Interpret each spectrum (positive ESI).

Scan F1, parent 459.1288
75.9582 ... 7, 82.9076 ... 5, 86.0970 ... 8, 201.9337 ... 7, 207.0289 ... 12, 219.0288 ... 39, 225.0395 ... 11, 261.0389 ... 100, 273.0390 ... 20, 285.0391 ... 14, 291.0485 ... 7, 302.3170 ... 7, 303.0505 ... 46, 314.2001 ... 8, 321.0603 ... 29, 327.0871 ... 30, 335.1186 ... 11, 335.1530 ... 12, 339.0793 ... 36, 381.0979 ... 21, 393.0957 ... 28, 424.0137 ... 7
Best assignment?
Composition C23H23O10+; not identified further. tR 3.7 min.
Peaks:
- 393.0957 C22H17O7+ loss of CH6O3
- 381.0979 C21H17O7+ loss of C2H6O3
- 327.0871 C18H15O6+ loss of C5H8O4
- 321.0603 C15H13O8+ loss of C8H10O2
- 303.0505 C15H11O7+ loss of C8H12O3
- 285.0391 C15H9O6+ loss of C8H14O4
- 273.0390 C14H9O6+ loss of C9H14O4
- 261.0389 C13H9O6+ loss of C10H14O4
- 225.0395 C10H9O6+
- 219.0288 C11H7O5+
- 207.0289 C10H7O5+

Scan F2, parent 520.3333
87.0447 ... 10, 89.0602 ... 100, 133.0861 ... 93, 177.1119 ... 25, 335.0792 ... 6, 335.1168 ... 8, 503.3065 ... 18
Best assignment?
Neutral formula C22H46O12 ([M+NH4]+); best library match undecaethylene glycol, SMILES OCCOCCOCCOCCOCCOCCOCCOCCOCCOCCOCCO. Class: Organooxygen compounds. tR 4.1 min.
Peaks:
- 503.3065 C22H47O12+ loss of NH3
- 177.1119 C8H17O4+
- 133.0861 C6H13O3+
- 89.0602 C4H9O2+
- 87.0447 C4H7O2+

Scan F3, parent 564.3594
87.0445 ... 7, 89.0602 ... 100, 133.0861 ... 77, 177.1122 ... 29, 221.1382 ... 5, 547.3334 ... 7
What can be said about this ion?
Putatively dodecaethylene glycol (C24H50O13, [M+NH4]+): C(COCCOCCOCCOCCOCCOCCOCCO)OCCOCCOCCOCCO. Compound class: Organooxygen compounds. tR 4.2 min.
Peaks:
- 547.3334 C24H51O13+ loss of NH3
- 221.1382 C10H21O5+
- 177.1122 C8H17O4+
- 133.0861 C6H13O3+
- 89.0602 C4H9O2+
- 87.0445 C4H7O2+

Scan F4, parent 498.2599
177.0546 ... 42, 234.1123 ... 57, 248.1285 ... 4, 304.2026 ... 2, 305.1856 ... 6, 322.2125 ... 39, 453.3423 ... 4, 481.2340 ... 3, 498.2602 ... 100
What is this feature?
[M+H]+ of C27H35N3O6. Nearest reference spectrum Di-feruloyl-spermidine, N(CCCNCCCCNC(=O)C=Cc1ccc(O)c(OC)c1)C(=O)C=Cc1ccc(O)c(OC)c1; the fit is partial, so an isomer is as likely. (Benzenoids > Phenols). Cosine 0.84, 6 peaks. tR 4.2 min.
Peaks:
- 498.2602 precursor
- 322.2125 C17H28N3O3+ loss of C10H8O3
- 305.1856 C17H25N2O3+ loss of C10H11NO3
- 234.1123 C13H16NO3+
- 177.0546 C10H9O3+

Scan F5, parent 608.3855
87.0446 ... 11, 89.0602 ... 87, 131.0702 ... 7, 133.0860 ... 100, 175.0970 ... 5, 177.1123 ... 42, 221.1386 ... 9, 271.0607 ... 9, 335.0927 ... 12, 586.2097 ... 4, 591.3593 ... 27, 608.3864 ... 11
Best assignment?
C26H54O14, [M+NH4]+: HO-PEG13-OH or an isomer (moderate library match). OCCOCCOCCOCCOCCOCCOCCOCCOCCOCCOCCOCCOCCO. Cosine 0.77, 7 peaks. tR 4.3 min.
Peaks:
- 608.3864 precursor
- 221.1386 C10H21O5+
- 177.1123 C8H17O4+
- 133.0860 C6H13O3+
- 89.0602 C4H9O2+
- 87.0446 C4H7O2+

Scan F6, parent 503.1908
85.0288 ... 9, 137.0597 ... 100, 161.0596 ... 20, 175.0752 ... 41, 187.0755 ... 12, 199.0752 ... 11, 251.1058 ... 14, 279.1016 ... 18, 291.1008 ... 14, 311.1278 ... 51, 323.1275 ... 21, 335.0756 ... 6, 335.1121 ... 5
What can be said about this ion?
Composition C26H31O10+; not identified further. tR 4.4 min.
Peaks:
- 335.1121 C17H19O7+ loss of C9H12O3
- 335.0756 C16H15O8+ loss of C10H16O2
- 323.1275 C20H19O4+ loss of C6H12O6
- 311.1278 C19H19O4+ loss of C7H12O6
- 291.1008 C19H15O3+
- 279.1016 C18H15O3+
- 251.1058 C17H15O2+
- 199.0752 C13H11O2+
- 187.0755 C12H11O2+
- 175.0752 C11H11O2+
- 161.0596 C10H9O2+
- 137.0597 C8H9O2+
- 85.0288 C4H5O2+

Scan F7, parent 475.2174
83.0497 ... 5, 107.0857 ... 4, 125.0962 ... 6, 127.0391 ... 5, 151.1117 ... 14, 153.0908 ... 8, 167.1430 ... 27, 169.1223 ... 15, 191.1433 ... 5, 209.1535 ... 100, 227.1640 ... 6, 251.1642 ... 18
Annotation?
Composition C22H35O11+; not identified further. tR 4.5 min.
Peaks:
- 251.1642 C15H23O3+
- 227.1640 C13H23O3+
- 209.1535 C13H21O2+
- 191.1433 C13H19O+
- 169.1223 C10H17O2+
- 167.1430 C11H19O+
- 153.0908 C9H13O2+
- 151.1117 C10H15O+
- 127.0391 C6H7O3+
- 125.0962 C8H13O+
- 107.0857 C8H11+
- 83.0497 C5H7O+

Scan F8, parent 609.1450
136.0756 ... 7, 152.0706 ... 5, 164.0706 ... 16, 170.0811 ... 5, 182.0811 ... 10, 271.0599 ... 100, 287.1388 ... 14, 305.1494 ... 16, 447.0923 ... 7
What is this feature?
Composition C27H29O16+; not identified further. tR 4.7 min.
Structure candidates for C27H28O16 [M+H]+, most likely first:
- O=C(O)C1OC(Oc2cc3oc(-c4ccccc4)cc(=O)c3c(O)c2OC2OC(CO)C(O)C(O)C2O)C(O)C(O)C1O: 13%
- none of these: 87%
Peaks:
- 447.0923 C21H19O11+ loss of C6H10O5
- 271.0599 C15H11O5+

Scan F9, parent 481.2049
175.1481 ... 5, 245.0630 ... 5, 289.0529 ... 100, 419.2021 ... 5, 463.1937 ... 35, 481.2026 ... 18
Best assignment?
Likely formula C22H34O10 ([M+Na]+, ion C22H34NaO10+). tR 4.8 min.
Structure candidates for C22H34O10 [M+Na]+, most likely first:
- CC1=CC(O)CC(C)(C)C1C=CC(C)OC1OC(COC(=O)CC(=O)O)C(O)C(O)C1O (in silico): 10%
- CC1=C(C=CC(C)O)C(C)(C)CC(OC2OC(COC(=O)CC(=O)O)C(O)C(O)C2O)C1 (in silico): 4%
- none of these: 86%
Peaks:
- 481.2026 precursor
- 463.1937 C22H32NaO9+ loss of H2O
- 289.0529 C9H14NaO9+ loss of C13H20O
- 245.0630 C8H14NaO7+
- 175.1481 C13H19+

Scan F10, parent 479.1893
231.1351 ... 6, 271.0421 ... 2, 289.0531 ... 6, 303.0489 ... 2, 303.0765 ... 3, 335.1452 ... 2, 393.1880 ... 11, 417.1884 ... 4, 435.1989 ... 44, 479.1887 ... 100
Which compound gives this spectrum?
Likely formula C22H32O10 ([M+Na]+, ion C22H32NaO10+). tR 5.0 min.
Structure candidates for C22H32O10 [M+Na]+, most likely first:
- CC1=CC(=O)CC(C)(C)C1C=CC(C)OC1OC(COC(=O)CC(=O)O)C(O)C(O)C1O (in silico): 16%
- none of these: 84%
Peaks:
- 479.1887 precursor
- 435.1989 C21H32NaO8+ loss of CO2
- 417.1884 C21H30NaO7+ loss of CH2O3
- 393.1880 C19H30NaO7+ loss of C3H2O3
- 335.1452 C16H24NaO6+ loss of C6H8O4
- 303.0489 C13H12NaO7+ loss of C9H20O3
- 289.0531 C9H14NaO9+ loss of C13H18O
- 271.0421 C9H12NaO8+
- 231.1351 C13H20NaO2+

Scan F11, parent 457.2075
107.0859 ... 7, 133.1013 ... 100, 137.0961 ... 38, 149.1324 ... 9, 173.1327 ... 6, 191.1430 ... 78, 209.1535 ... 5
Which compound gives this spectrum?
Composition C22H33O10+; not identified further. Class: Fatty Acyls. tR 5.0 min.
Peaks:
- 209.1535 C13H21O2+
- 191.1430 C13H19O+
- 173.1327 C13H17+
- 149.1324 C11H17+
- 137.0961 C9H13O+
- 133.1013 C10H13+
- 107.0859 C8H11+

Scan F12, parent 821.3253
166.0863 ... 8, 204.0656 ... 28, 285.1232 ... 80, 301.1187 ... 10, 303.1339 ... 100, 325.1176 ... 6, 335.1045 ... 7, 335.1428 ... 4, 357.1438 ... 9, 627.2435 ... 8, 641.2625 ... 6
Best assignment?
Likely formula C41H48N4O14 ([M+H]+, ion C41H49N4O14+). Class: Tetrapyrroles and derivatives. tR 5.1 min.
Structure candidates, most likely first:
- COC(=O)C1C(=O)c2c([nH]c(Cc3[nH]c(C=O)c(C)c3CCOC3OC(CO)C(O)C(O)C3O)c2C)C1c1[nH]c(C=C2NC(=O)C(C3CO3)=C2C)c(C)c1CCC(=O)O as [M+H]+ (in silico): 10%
- Ep-PxB-2, COC(=O)C1C(=O)c2c([nH]c(Cc3[nH]c(C=O)c(C)c3CCOC3OC(CO)C(O)C(O)C3O)c2C)C1c1[nH]c(C=C2NC(=O)C(C(O)CO)=C2C)c(C)c1CCC(=O)O as [M+H-H2O]+: 4%
- COC(=O)C1C(=O)c2c([nH]c(Cc3[nH]c(C=O)c(C)c3CCOC3OC(CO)C=C(O)C3O)c2C)C1c1[nH]c(C=C2NC(=O)C(C(O)CO)=C2C)c(C)c1CCC(=O)O as [M+H]+ (in silico): 3%
- none of these: 83%
Peaks:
- 641.2625 C35H37N4O8+ loss of C6H12O6
- 357.1438 C19H21N2O5+
- 325.1176 C18H17N2O4+
- 303.1339 C16H19N2O4+
- 301.1187 C16H17N2O4+
- 285.1232 C16H17N2O3+
- 204.0656 C11H10NO3+
- 166.0863 C9H12NO2+

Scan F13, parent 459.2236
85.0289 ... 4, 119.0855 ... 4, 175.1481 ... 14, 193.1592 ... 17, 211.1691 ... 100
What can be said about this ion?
Composition C22H35O10+; not identified further. Class: Fatty Acyls. tR 5.2 min.
Peaks:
- 211.1691 C13H23O2+
- 193.1592 C13H21O+
- 175.1481 C13H19+
- 119.0855 C9H11+
- 85.0289 C4H5O2+

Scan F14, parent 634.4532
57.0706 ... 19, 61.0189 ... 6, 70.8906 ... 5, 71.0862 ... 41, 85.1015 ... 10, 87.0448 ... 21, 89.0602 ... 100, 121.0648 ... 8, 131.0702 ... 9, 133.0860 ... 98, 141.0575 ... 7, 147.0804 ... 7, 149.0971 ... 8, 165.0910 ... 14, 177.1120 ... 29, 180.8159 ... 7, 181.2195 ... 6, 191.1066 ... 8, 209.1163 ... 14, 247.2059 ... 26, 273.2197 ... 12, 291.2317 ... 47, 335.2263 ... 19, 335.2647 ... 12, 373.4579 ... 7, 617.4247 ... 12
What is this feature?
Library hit: Nonoxynol-9; C33H60O10; [M+NH4]+; CCCCCCCCCc1ccc(OCCOCCOCCOCCOCCOCCOCCOCCOCCO)cc1. Class: Benzenoids / Phenol ethers. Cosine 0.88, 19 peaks. tR 6.9 min.
Peaks:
- 617.4247 C33H61O10+ loss of NH3
- 291.2317 C19H31O2+
- 247.2059 C17H27O+
- 209.1163 C12H17O3+
- 191.1066 C12H15O2+
- 177.1120 C8H17O4+
- 165.0910 C10H13O2+
- 149.0971 C10H13O+
- 147.0804 C10H11O+
- 133.0860 C6H13O3+
- 131.0702 C6H11O3+
- 121.0648 C8H9O+
- 89.0602 C4H9O2+
- 87.0448 C4H7O2+
- 85.1015 C6H13+
- 71.0862 C5H11+
- 57.0706 C4H9+

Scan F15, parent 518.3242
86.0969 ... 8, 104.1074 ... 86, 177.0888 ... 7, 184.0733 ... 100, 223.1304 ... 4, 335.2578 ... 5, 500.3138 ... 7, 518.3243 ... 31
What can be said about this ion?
LPC 18:3, C26H48NO7P, [M+H]+; lysophosphatidylcholine by its class-specific fragments. tR 7.6 min.
Peaks:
- 518.3243 precursor
- 500.3138 C26H47NO6P+ loss of H2O
- 335.2578 C21H35O3+ loss of C5H14NO4P
- 184.0733 C5H15NO4P+
- 104.1074 C5H14NO+
- 86.0969 C5H12N+

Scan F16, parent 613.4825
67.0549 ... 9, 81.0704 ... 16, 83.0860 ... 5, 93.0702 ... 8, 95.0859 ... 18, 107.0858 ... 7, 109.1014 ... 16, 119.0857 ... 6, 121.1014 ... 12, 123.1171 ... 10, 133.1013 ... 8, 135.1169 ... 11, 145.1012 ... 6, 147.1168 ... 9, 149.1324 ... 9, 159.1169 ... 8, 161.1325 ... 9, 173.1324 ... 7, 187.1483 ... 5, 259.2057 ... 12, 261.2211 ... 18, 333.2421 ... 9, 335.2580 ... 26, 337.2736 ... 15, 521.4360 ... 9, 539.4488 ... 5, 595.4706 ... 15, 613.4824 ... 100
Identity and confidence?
Composition C39H65O5+; not identified further. Class: Glycerolipids. tR 7.6 min.
Peaks:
- 613.4824 precursor
- 595.4706 C39H63O4+ loss of H2O
- 539.4488 C36H59O3+ loss of C3H6O2
- 521.4360 C36H57O2+ loss of C3H8O3
- 337.2736 C21H37O3+
- 335.2580 C21H35O3+
- 333.2421 C21H33O3+
- 261.2211 C18H29O+
- 259.2057 C18H27O+
- 187.1483 C14H19+
- 173.1324 C13H17+
- 161.1325 C12H17+
- 159.1169 C12H15+
- 149.1324 C11H17+
- 147.1168 C11H15+
- 145.1012 C11H13+
- 135.1169 C10H15+
- 133.1013 C10H13+
- 123.1171 C9H15+
- 121.1014 C9H13+
- 119.0857 C9H11+
- 109.1014 C8H13+
- 107.0858 C8H11+
- 95.0859 C7H11+
- 93.0702 C7H9+
- 83.0860 C6H11+
- 81.0704 C6H9+
- 67.0549 C5H7+

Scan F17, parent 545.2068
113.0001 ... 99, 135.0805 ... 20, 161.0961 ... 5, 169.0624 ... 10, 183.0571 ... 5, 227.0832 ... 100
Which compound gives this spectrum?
Unassigned. tR 7.7 min.

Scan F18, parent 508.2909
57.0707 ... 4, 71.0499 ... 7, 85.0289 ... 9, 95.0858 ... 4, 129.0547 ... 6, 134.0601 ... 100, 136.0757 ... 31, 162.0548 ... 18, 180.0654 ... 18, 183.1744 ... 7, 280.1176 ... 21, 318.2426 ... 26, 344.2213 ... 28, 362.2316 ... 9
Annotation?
Likely formula C27H41NO8 ([M+H]+, ion C27H42NO8+). tR 7.7 min.
Structure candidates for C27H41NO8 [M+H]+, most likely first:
- CCCCCCCCCCCC(=O)NC(=Cc1ccc(OC2OC(C)C(O)C(O)C2O)cc1)C(=O)O (in silico): 19%
- none of these: 81%
Peaks:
- 362.2316 C21H32NO4+ loss of C6H10O4
- 344.2213 C21H30NO3+ loss of C6H12O5
- 318.2426 C20H32NO2+ loss of C7H10O6
- 280.1176 C14H18NO5+
- 183.1744 C12H23O+
- 180.0654 C9H10NO3+
- 162.0548 C9H8NO2+
- 136.0757 C8H10NO+
- 134.0601 C8H8NO+
- 129.0547 C6H9O3+
- 95.0858 C7H11+
- 85.0289 C4H5O2+
- 71.0499 C4H7O+
- 57.0707 C4H9+

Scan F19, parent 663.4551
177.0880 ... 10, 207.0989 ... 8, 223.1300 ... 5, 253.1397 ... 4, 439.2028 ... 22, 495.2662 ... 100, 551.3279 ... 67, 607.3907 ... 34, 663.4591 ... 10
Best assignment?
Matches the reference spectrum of Tris(2,4-di-tert-butylphenyl)phosphate. Formula C42H63O4P, ion [M+H]+, structure CC(C)(C)c1ccc(OP(=O)(Oc2ccc(C(C)(C)C)cc2C(C)(C)C)Oc2ccc(C(C)(C)C)cc2C(C)(C)C)c(C(C)(C)C)c1. Belongs to Organic acids and derivatives > Organic phosphoric acids and derivatives. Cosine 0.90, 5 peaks. tR 7.9 min.
Peaks:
- 663.4591 precursor
- 607.3907 C38H56O4P+ loss of C4H8
- 551.3279 C34H48O4P+ loss of C8H16
- 495.2662 C30H40O4P+ loss of C12H24
- 439.2028 C26H32O4P+

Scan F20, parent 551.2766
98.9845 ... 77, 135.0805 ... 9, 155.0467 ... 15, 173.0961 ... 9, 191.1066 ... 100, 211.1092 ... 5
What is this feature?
Likely formula C29H43O8P ([M+H]+, ion C29H44O8P+). tR 8.1 min.
Structure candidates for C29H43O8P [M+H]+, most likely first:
- CCCCOP(=O)(OCCCC)OCC(O)COc1ccc(C(C)(C)c2ccc(OCC3CO3)cc2)cc1 (in silico): 20%
- none of these: 80%
Peaks:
- 211.1092 C8H20O4P+
- 191.1066 C12H15O2+
- 173.0961 C12H13O+
- 155.0467 C4H12O4P+
- 135.0805 C9H11O+
- 98.9845 H4O4P+

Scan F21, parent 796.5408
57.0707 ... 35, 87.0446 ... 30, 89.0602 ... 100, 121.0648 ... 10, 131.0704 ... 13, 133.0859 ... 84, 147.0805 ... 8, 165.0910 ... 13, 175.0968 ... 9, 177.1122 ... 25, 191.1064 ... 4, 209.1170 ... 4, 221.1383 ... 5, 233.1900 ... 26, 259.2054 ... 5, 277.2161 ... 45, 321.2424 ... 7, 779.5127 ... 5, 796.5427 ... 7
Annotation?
Likely formula C40H74O14 ([M+NH4]+, ion C40H78NO14+). Class: Benzene and substituted derivatives. tR 8.1 min.
Structure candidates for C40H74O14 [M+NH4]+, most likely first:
- Triton X-100.13, CC(C)(C)CC(C)(C)c1ccc(OCCOCCOCCOCCOCCOCCOCCOCCOCCOCCOCCOCCOCCO)cc1: 48%
- CCCCCCCCc1ccc(OCCOCCOCCOCCOCCOCCOCCOCCOCCOCCOCCOCCOCCO)cc1: 15%
- none of these: 37%
Peaks:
- 796.5427 precursor
- 779.5127 C40H75O14+ loss of NH3
- 321.2424 C20H33O3+
- 277.2161 C18H29O2+
- 259.2054 C18H27O+
- 233.1900 C16H25O+
- 221.1383 C10H21O5+
- 209.1170 C12H17O3+
- 191.1064 C12H15O2+
- 177.1122 C8H17O4+
- 175.0968 C8H15O4+
- 165.0910 C10H13O2+
- 147.0805 C10H11O+
- 133.0859 C6H13O3+
- 131.0704 C6H11O3+
- 121.0648 C8H9O+
- 89.0602 C4H9O2+
- 87.0446 C4H7O2+
- 57.0707 C4H9+

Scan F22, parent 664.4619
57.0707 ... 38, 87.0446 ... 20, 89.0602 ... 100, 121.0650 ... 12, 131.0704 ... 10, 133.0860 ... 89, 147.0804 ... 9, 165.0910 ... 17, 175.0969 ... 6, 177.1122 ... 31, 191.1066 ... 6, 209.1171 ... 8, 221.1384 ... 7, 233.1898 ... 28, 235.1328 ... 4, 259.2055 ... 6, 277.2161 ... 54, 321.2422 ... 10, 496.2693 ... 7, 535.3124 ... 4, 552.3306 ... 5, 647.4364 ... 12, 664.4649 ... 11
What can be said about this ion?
Level 3: related to the [M+NH4]+ ion of Nonoxynol-9, CCCCCCCCCc1ccc(OCCOCCOCCOCCOCCOCCOCCOCCOCCO)cc1, with +CH2O (+30.0106 Da). (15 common, 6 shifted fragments) Formula C34H62O11, [M+NH4]+. The link is tentative. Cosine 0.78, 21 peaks. tR 8.1 min.
Peaks:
- 664.4649 precursor
- 647.4364 C34H63O11+ loss of NH3
- 321.2422 C20H33O3+
- 277.2161 C18H29O2+
- 221.1384 C10H21O5+
- 209.1171 C12H17O3+
- 191.1066 C12H15O2+
- 177.1122 C8H17O4+
- 175.0969 C8H15O4+
- 165.0910 C10H13O2+
- 147.0804 C10H11O+
- 133.0860 C6H13O3+
- 131.0704 C6H11O3+
- 121.0650 C8H9O+
- 89.0602 C4H9O2+
- 87.0446 C4H7O2+
- 57.0707 C4H9+

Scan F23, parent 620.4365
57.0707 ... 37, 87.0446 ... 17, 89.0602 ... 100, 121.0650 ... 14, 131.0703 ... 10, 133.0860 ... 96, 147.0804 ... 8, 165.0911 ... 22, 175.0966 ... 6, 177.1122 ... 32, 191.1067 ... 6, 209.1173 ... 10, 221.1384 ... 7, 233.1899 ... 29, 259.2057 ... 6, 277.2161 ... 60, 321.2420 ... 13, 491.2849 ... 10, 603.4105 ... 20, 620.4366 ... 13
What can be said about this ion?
Level 3: related to the [M+NH4]+ ion of Nonoxynol-9, CCCCCCCCCc1ccc(OCCOCCOCCOCCOCCOCCOCCOCCOCCO)cc1, with -CH2 (-14.0157 Da). 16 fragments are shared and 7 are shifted. Ion C32H62NO10+, neutral C32H58O10. Suggests one CH2 fewer (demethylated form or lower homolog). Treat the relationship as a lead only. tR 8.2 min.
Peaks:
- 620.4366 precursor
- 603.4105 C32H59O10+ loss of NH3
- 491.2849 C24H43O10+ loss of C8H19N
- 321.2420 C20H33O3+
- 277.2161 C18H29O2+
- 259.2057 C18H27O+
- 233.1899 C16H25O+
- 221.1384 C10H21O5+
- 209.1173 C12H17O3+
- 191.1067 C12H15O2+
- 177.1122 C8H17O4+
- 175.0966 C8H15O4+
- 165.0911 C10H13O2+
- 147.0804 C10H11O+
- 133.0860 C6H13O3+
- 131.0703 C6H11O3+
- 121.0650 C8H9O+
- 89.0602 C4H9O2+
- 87.0446 C4H7O2+
- 57.0707 C4H9+

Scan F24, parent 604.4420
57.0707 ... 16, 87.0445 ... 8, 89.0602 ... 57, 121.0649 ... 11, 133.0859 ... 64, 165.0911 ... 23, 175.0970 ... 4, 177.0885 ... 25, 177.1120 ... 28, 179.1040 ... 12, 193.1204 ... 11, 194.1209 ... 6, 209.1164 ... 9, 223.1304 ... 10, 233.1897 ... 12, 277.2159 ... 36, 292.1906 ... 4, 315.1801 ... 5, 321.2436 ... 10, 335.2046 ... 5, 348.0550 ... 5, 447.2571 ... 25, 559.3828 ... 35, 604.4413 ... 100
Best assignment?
Likely formula C32H58O9 ([M+NH4]+, ion C32H62NO9+). Class: Benzene and substituted derivatives. tR 8.2 min.
Structure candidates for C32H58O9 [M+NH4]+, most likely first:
- CCOCCOCCOCCOCCOCCOCCOCCOCCOc1ccc(C(C)(C)CC(C)(C)C)cc1 (in silico): 18%
- none of these: 82%
Peaks:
- 604.4413 precursor
- 559.3828 C30H55O9+ loss of C2H7N
- 447.2571 C22H39O9+ loss of C10H23N
- 321.2436 C20H33O3+
- 315.1801 C16H27O6+
- 292.1906 C17H26NO3+
- 277.2159 C18H29O2+
- 233.1897 C16H25O+
- 209.1164 C12H17O3+
- 175.0970 C8H15O4+
- 165.0911 C10H13O2+
- 121.0649 C8H9O+
- 87.0445 C4H7O2+
- 57.0707 C4H9+

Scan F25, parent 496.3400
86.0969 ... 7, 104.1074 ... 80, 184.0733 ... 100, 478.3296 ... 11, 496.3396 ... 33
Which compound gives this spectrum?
Fragments are those of a lysophosphatidylcholine. Mass fits LPC 16:0, C24H50NO7P, as [M+H]+. tR 8.5 min.
Peaks:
- 496.3396 precursor
- 478.3296 C24H49NO6P+ loss of H2O
- 184.0733 C5H15NO4P+
- 104.1074 C5H14NO+
- 86.0969 C5H12N+

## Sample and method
Sample origin: Silybum marianum
Acquired on: Orbitrap Fusion
Setting: botanical garden, adult live plants
Material: leaf
Data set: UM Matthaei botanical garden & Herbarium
